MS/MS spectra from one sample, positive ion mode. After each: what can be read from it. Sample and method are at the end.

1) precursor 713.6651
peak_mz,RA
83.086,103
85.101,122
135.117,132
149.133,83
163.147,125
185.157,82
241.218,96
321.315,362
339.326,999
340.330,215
The ion is C44H89O6+. RT = 6.9 min.
Peaks:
83.086 = C6H11+
85.101 = C6H13+
135.117 = C10H15+
149.133 = C11H17+
163.147 = C12H19+
321.315 = C22H41O+
339.326 = C22H43O2+

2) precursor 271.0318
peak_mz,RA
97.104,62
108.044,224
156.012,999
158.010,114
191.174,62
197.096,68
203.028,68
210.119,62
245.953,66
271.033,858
C9H10N4O2S2, seen as [M+H]+; assigned to sulfamethizole, Cc1nnc(NS(=O)(=O)c2ccc(N)cc2)s1. Likely class: Benzene and substituted derivatives. RT = 2.4 min.
Candidates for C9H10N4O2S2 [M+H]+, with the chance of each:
1.00 sulfamethizole, Cc1nnc(NS(=O)(=O)c2ccc(N)cc2)s1
0.00 none of these
Peaks:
108.044 = C6H6NO+
156.012 = C6H6NO2S+ from *S(=O)(=O)c1ccc(N)cc1
158.010 = C6H8NS2+
271.033 = C9H11N4O2S2+ (precursor)

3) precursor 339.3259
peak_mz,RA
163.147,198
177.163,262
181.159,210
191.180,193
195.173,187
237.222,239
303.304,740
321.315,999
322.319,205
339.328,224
The ion is C22H43O2+. RT = 6.9 min.
Peaks:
163.147 = C12H19+
177.163 = C13H21+
181.159 = C12H21O+
195.173 = C13H23O+
237.222 = C16H29O+
303.304 = C22H39+ loss of 2 H2O
321.315 = C22H41O+ loss of H2O
339.328 = C22H43O2+ (precursor)

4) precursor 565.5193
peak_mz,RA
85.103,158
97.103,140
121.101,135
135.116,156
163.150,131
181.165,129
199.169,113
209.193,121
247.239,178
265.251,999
The ion is C36H69O4+. Likely class: Fatty Acyls. RT = 7.0 min.
Peaks:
121.101 = C9H13+
135.116 = C10H15+
199.169 = C12H23O2+
265.251 = C18H33O+

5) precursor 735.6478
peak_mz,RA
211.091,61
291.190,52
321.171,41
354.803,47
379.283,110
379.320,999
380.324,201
Likely formula C22H44O3 ([2M+Na]+, ion C44H88NaO6+). Likely class: Fatty Acyls. This ion alone may not settle the call. RT = 6.9 min

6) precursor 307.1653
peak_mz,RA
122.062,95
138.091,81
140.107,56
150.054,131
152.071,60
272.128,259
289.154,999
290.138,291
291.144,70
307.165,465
Likely formula C16H22N2O4 ([M+H]+, ion C16H23N2O4+). RT = 2.8 min.
Peaks:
138.091 = C8H12NO+
140.107 = C8H14NO+
150.054 = C8H8NO2+
152.071 = C8H10NO2+
272.128 = C16H18NO3+ loss of H2O + NH3
289.154 = C16H21N2O3+ loss of H2O
290.138 = C16H20NO4+ loss of NH3
307.165 = C16H23N2O4+ (precursor)

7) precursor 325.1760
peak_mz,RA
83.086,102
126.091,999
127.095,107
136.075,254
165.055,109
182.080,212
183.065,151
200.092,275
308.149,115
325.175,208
Best ion formula, uncertain: C16H25N2O5+. RT = 2.6 min.
Peaks:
83.086 = C6H11+
126.091 = C7H12NO+
136.075 = C8H10NO+
165.055 = C9H9O3+
182.080 = C9H12NO3+
183.065 = C9H11O4+
200.092 = C9H14NO4+
308.149 = C16H22NO5+ loss of NH3
325.175 = C16H25N2O5+ (precursor)

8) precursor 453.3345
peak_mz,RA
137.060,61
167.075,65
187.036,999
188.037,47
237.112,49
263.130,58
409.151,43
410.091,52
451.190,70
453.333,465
The ion is C28H46NaO3+. This ion alone may not settle the call. RT = 8.8 min.
Peaks:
137.060 = C8H9O2+
187.036 = C9H8NaO3+
453.333 = C28H46NaO3+ (precursor)

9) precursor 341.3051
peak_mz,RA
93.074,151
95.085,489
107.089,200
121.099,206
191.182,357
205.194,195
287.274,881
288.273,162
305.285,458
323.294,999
The ion is C21H41O3+. RT = 5.7 min.
Peaks:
95.085 = C7H11+
287.274 = C21H35+ loss of 3 H2O
305.285 = C21H37O+ loss of 2 H2O
323.294 = C21H39O2+ loss of H2O

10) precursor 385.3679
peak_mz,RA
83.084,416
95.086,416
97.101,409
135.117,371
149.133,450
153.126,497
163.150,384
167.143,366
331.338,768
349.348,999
Likely formula C24H48O3 ([M+H]+, ion C24H49O3+). RT = 7.5 min.
Candidates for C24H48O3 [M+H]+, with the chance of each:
0.32 24-hydroxytetracosanoate, O=C(O)CCCCCCCCCCCCCCCCCCCCCCCO
0.03 17-hydroxytetracosanoic acid, CCCCCCCC(O)CCCCCCCCCCCCCCCC(=O)O
0.65 none of these
Peaks:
83.084 = C6H11+
95.086 = C7H11+
97.101 = C7H13+
135.117 = C10H15+
149.133 = C11H17+
167.143 = C11H19O+
331.338 = C24H43+ loss of 3 H2O
349.348 = C24H45O+ loss of 2 H2O

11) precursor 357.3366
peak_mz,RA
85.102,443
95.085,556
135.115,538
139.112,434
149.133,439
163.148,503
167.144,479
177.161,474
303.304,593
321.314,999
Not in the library, but it fragments like 16-hydroxypalmitic acid (O=C(O)CCCCCCCCCCCCCCCO) offset by +84.0939 = +C6H12. So [M+H]+ of C22H44O3. The scaffold is a hypothesis. RT = 6.9 min.
Peaks:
85.102 = C6H13+
95.085 = C7H11+
139.112 = C9H15O+
149.133 = C11H17+
163.148 = C12H19+
167.144 = C11H19O+
303.304 = C22H39+ loss of 3 H2O
321.314 = C22H41O+ loss of 2 H2O

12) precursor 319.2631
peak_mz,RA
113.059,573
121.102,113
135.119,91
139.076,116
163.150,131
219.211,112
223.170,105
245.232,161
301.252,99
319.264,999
The ion is C21H35O2+. RT = 5.6 min.
Candidates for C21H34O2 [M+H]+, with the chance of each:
0.34 3alpha-hydroxy-5alpha-pregnan-20-one, CC(=O)C1CCC2C3CCC4CC(O)CCC4(C)C3CCC12C
0.12 CC(=O)OC1CCC2C3CCC4CCCCC4(C)C3CCC12C
0.06 COC(=O)C1(C)CCCC2(C)C3CCC(C(C)C)=CC3CCC12
0.48 none of these
Peaks:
113.059 = C6H9O2+
139.076 = C8H11O2+
219.211 = C16H27+
223.170 = C14H23O2+ loss of C7H12
301.252 = C21H33O+ loss of H2O
319.264 = C21H35O2+ (precursor)

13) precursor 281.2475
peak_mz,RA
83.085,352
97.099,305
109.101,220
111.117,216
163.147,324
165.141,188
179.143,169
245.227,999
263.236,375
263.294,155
The ion is C18H33O2+. RT = 5.0 min.
Peaks:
83.085 = C6H11+
109.101 = C8H13+
111.117 = C8H15+
163.147 = C12H19+
179.143 = C12H19O+
245.227 = C18H29+ loss of 2 H2O
263.236 = C18H31O+ loss of H2O
